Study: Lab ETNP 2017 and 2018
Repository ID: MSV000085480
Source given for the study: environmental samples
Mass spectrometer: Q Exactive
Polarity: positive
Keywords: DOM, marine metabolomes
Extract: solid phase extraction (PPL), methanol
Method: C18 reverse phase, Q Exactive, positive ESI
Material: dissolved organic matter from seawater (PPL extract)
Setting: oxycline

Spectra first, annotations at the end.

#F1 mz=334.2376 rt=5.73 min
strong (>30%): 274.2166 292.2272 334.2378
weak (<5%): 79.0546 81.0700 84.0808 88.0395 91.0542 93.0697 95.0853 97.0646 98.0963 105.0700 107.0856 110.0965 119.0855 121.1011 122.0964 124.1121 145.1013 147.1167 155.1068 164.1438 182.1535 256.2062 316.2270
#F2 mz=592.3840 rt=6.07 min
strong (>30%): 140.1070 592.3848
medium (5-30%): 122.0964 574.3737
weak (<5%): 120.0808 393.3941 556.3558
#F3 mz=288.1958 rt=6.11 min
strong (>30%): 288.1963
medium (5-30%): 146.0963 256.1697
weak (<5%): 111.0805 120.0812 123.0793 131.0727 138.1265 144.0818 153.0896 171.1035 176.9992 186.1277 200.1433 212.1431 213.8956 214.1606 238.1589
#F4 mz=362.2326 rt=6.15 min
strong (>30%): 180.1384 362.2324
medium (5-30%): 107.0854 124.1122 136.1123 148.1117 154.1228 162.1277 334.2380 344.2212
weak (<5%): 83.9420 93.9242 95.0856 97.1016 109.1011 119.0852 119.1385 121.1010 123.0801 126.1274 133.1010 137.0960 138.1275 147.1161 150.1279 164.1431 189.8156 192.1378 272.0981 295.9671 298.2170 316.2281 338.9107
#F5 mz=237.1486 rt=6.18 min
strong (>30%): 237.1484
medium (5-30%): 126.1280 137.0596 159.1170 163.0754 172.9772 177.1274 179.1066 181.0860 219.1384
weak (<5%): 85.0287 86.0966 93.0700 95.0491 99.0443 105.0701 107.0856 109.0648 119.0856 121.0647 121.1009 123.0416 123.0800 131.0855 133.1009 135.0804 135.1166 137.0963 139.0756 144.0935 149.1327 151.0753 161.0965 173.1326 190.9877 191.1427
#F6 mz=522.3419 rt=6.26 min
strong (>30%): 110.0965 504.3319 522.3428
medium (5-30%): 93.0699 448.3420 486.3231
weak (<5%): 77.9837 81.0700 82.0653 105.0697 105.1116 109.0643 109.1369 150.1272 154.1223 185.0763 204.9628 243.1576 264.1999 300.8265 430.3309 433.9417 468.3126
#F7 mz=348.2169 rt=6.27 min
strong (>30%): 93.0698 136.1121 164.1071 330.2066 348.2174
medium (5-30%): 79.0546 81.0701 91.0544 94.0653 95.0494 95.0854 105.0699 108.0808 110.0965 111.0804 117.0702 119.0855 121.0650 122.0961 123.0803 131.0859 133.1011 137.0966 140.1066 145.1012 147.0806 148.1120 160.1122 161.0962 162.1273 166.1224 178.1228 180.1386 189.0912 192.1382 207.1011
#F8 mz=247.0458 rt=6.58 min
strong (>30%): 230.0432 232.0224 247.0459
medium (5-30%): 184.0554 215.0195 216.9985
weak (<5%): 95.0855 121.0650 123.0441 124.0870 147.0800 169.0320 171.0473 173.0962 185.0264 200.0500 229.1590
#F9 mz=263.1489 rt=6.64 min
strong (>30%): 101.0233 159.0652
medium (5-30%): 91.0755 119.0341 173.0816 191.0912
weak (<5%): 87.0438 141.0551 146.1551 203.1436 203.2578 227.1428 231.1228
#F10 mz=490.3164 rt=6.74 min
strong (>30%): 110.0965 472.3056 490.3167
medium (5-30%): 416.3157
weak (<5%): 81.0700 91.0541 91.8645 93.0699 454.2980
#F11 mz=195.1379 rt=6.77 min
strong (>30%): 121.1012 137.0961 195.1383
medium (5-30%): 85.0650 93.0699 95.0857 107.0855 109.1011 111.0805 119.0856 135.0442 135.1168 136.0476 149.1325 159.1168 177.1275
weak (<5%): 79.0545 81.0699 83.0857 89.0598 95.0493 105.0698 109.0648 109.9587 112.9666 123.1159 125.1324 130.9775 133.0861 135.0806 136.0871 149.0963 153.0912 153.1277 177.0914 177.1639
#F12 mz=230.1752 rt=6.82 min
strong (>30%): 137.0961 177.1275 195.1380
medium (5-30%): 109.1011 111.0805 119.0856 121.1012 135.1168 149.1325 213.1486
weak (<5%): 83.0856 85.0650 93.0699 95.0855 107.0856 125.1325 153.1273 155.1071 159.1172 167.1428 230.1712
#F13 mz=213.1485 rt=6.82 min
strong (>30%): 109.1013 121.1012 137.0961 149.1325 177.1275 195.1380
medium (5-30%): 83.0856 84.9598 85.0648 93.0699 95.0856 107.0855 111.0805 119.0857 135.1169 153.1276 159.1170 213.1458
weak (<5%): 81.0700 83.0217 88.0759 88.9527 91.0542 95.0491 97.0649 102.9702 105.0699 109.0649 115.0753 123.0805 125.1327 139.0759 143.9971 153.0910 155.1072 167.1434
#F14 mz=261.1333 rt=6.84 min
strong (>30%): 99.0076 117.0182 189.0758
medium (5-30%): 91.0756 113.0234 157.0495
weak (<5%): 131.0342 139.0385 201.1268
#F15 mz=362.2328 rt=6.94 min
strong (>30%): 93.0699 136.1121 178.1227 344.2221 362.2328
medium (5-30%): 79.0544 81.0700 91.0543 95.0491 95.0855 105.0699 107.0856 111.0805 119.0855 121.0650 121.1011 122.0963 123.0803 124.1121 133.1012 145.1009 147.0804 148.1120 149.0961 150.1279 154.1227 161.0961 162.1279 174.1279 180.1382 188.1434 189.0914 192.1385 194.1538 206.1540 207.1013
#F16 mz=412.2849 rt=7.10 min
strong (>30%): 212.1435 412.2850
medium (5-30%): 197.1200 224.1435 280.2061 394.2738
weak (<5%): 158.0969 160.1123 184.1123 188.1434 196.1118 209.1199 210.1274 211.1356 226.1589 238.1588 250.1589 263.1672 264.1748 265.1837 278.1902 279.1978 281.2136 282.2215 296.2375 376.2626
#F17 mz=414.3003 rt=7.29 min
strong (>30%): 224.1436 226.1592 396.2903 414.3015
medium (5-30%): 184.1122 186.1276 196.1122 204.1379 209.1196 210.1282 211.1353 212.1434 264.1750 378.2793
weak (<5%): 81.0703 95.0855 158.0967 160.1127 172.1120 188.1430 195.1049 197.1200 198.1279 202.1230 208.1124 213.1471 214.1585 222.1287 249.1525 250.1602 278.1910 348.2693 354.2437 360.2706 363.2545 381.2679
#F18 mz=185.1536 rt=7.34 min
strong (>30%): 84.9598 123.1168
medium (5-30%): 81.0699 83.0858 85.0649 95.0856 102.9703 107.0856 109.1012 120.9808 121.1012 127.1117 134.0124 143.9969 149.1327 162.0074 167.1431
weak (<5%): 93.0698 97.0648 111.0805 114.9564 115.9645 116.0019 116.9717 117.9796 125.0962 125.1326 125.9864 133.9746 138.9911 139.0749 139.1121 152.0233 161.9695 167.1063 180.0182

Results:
F1 (334.2376): Ion formula C20H32NO3+; adduct and structure open.
F2 (592.3840): Ion formula C33H54NO8+; adduct and structure open.
F3 (288.1958): Ion formula C18H26NO2+; adduct and structure open.
F4 (362.2326): Ion formula C21H32NO4+; adduct and structure open.
F5 (237.1486): Precursor ion composition C14H21O3+; no structure assigned.
F6 (522.3419): Ion formula C29H48NO7+; adduct and structure open.
F7 (348.2169): Ion formula C20H30NO4+; adduct and structure open.
F8 (247.0458): C10H15O3S2+; most likely C10H14O3S2 as [M+H]+. No structure assigned.
F9 (263.1489): Ion formula C12H23O6+; adduct and structure open.
F10 (490.3164): Ion formula C28H44NO6+; adduct and structure open.
F11 (195.1379): Ion formula C12H19O2+; adduct and structure open.
F12 (230.1752): C12H24NO3+; most likely C12H20O3 as [M+NH4]+. No structure assigned.
F13 (213.1485): C12H21O3+; most likely C12H20O3 as [M+H]+. No structure assigned.
F14 (261.1333): C12H21O6+; most likely C12H20O6 as [M+H]+. No structure assigned.
F15 (362.2328): C21H32NO4+; most likely C21H31NO4 as [M+H]+. No structure assigned.
F16 (412.2849): Ion formula C26H38NO3+; adduct and structure open.
F17 (414.3003): Ion formula C26H40NO3+; adduct and structure open.
F18 (185.1536): C11H21O2+; most likely C11H20O2 as [M+H]+. No structure assigned.
Ranked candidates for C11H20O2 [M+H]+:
  delta-Undecalactone, CCCCCCC1CCCC(=O)O1: 6%
  1-(2-hydroxy-2,6,6-trimethylcyclohexyl)ethanone, CC(=O)C1C(C)(C)CCCC1(C)O: 5%
  not listed: 89%
